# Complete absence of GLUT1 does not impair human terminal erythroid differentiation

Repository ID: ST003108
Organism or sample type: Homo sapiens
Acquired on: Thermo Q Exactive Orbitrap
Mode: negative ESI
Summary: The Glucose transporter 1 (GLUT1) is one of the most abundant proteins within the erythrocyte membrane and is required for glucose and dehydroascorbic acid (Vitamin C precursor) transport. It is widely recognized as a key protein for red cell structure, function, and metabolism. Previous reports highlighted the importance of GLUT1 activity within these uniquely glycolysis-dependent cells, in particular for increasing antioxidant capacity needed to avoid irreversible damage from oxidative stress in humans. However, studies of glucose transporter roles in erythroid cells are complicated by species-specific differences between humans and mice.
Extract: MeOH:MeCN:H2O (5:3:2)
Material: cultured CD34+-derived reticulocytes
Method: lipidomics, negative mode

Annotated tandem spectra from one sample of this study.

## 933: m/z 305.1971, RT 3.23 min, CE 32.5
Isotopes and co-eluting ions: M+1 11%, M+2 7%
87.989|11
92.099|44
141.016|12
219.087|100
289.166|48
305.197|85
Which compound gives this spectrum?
Unknown.

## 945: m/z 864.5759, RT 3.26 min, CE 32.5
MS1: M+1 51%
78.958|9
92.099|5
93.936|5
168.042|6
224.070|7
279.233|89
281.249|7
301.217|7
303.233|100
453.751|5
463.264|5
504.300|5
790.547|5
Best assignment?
Ion C48H83NO10P-, likely [M+CH3COO]- of C46H80NO8P; structure open. (p = 0.96).
Assigned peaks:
  463.264 C19H44O10P-
  168.042 C4H11NO4P-

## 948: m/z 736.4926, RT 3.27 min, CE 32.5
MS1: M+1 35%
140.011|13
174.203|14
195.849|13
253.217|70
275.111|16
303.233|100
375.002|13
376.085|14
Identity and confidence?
Lipid: PE 16:1_20:4 (C41H72NO8P, [M-H]-). Double-bond positions are not determined.
Assigned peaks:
  140.011 C2H7NO4P-

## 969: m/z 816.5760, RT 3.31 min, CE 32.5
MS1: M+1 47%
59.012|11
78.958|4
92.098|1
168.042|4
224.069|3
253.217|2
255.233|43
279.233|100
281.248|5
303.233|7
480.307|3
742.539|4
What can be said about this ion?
Lipid: PC 16:0_18:2 (C42H80NO8P, [M+CH3COO]-).
Assigned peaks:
  303.233 C20H31O2-
  281.248 C18H33O2-
  279.233 C18H31O2-
  255.233 C16H31O2-

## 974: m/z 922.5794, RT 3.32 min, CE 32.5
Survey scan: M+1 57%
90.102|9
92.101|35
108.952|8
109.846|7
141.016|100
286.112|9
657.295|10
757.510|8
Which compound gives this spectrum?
Ion formula C48H86NNaO12P-; adduct and structure open. Another ion of the same compound would help confirm this. (p = 0.96).
Assigned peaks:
  141.016 C4H6NaO4-

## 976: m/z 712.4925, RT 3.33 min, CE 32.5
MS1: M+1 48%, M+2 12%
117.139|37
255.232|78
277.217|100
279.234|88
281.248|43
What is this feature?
Ion C39H71NO8P-, likely [M-H]- of C39H72NO8P; structure open. (p = 0.93).
Assigned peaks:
  281.248 C18H33O2-
  277.217 C18H29O2-
  255.232 C16H31O2-

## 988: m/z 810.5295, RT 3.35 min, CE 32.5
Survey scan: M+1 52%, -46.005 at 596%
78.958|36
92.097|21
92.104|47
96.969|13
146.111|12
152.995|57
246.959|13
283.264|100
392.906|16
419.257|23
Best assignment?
Ion formula C44H77NO10P-; adduct and structure open. (p = 0.96).
Assigned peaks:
  283.264 C18H35O2-
  152.995 C3H6O5P-
  96.969 H2O4P-

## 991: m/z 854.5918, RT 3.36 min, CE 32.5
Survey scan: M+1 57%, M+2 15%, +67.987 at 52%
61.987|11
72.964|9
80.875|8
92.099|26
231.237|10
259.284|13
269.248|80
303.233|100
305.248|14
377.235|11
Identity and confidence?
Ion formula C47H85NO10P-; adduct and structure open. Class: Glycerophospholipids. (p = 1.00).
Assigned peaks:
  377.235 C25H31NO2-•
  305.248 C20H33O2-
  269.248 C17H33O2-

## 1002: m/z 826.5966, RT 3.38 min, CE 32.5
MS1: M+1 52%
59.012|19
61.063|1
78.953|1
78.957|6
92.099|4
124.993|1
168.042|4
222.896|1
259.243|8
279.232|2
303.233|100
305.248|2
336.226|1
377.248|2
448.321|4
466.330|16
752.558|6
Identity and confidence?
Ion C46H85NO9P-, likely [M+CH3COO]- of C44H82NO7P; structure open. Class: Glycerophospholipids. (p = 0.95).
Assigned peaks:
  752.558 C43H79NO7P- loss of C3H6O2
  466.330 C23H49NO6P-
  448.321 C30H42NO2-

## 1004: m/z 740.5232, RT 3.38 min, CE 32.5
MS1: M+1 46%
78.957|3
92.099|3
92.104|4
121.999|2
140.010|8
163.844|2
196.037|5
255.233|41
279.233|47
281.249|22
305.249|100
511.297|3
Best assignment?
Lipid: PE 36:3 (C41H76NO8P, [M-H]-).
Assigned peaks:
  279.233 C18H31O2-
  255.233 C16H31O2-
  196.037 C5H11NO5P-
  140.010 C2H7NO4P-

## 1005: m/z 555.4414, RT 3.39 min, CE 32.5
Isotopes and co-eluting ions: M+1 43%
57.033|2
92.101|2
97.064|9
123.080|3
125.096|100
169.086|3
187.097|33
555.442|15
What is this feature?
Ion C36H59O4-, likely [M-H]- of C36H60O4; structure open. (p = 0.93).
Ranked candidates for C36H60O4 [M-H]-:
  CC(C)CCCC(C)C1CCC2C3CC=C4CC(OC(=O)CCCCCCCC(=O)O)CCC4(C)C3CCC12C (0.46)
  CCCCCCCCC1CCC2C3CC=C4CC(OC(=O)CCCCCCCC(=O)O)CCC4(C)C3CCC12C (in silico) (0.04)
  other (0.50)
Assigned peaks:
  555.442 precursor
  187.097 C9H15O4-
  125.096 C8H13O-

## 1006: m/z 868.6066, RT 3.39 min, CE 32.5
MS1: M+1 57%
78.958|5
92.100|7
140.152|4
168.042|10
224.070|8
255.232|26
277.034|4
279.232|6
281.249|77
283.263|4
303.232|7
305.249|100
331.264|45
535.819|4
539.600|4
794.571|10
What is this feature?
PC 18:1_20:3, C46H84NO8P, [M+CH3COO]-; phosphatidylcholine by its class-specific fragments.
Assigned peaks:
  303.232 C20H31O2-
  283.263 C18H35O2-
  279.232 C18H31O2-
  277.034 C13H9O7-
  255.232 C16H31O2-
  168.042 C4H11NO4P-
  78.958 O3P-

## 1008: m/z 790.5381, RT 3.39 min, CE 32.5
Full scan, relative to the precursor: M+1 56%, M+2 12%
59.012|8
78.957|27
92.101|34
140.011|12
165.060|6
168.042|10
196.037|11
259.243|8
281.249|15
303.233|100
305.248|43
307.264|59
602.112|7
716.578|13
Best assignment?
Level 3: PE 40:6 | C45H78NO8P | [M-H]-.
Assigned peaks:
  307.264 C20H35O2-
  305.248 C20H33O2-
  303.233 C20H31O2-
  196.037 C5H11NO5P-
  168.042 C4H11NO4P-
  140.011 C2H7NO4P-

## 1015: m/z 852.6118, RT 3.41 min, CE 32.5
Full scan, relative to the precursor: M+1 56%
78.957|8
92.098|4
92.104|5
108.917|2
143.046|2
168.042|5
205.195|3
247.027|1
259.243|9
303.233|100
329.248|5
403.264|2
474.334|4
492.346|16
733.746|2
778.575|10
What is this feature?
Ion C48H87NO9P-, likely [M+CH3COO]- of C46H84NO7P; structure open. (p = 0.94).
Assigned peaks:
  778.575 C45H81NO7P- loss of C3H6O2
  329.248 C22H33O2-
  168.042 C4H11NO4P-

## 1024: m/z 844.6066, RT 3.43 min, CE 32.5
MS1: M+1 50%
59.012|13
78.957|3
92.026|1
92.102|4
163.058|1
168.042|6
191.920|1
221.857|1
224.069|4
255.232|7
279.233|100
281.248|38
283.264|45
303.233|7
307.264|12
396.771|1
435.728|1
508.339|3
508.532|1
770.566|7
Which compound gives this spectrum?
phosphatidylcholine; PC 36:2; C44H84NO8P; [M+CH3COO]-.
Assigned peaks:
  770.566 C43H81NO8P- loss of C3H6O2
  307.264 C20H35O2-
  303.233 C20H31O2-
  281.248 C18H33O2-
  279.233 C18H31O2-
  255.232 C16H31O2-
  168.042 C4H11NO4P-

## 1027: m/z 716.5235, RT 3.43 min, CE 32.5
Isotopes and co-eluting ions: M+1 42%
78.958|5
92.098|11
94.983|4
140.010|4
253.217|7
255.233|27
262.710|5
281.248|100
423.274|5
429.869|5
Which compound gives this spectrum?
Lipid: PE 16:0_18:1 (C39H76NO8P, [M-H]-).
Assigned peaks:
  281.248 C18H33O2-
  255.233 C16H31O2-

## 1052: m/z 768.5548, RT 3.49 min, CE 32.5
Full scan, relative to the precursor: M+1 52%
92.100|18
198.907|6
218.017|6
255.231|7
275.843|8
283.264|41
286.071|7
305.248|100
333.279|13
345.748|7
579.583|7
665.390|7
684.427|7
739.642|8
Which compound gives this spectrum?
Ion C43H79NO8P-, likely [M-H]- of C43H80NO8P; structure open. (p = 0.95).
Assigned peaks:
  579.583 C42H75-
  333.279 C22H37O2-
  305.248 C20H33O2-
  286.071 C15H12NO5-
  283.264 C18H35O2-
  255.231 C16H31O2-
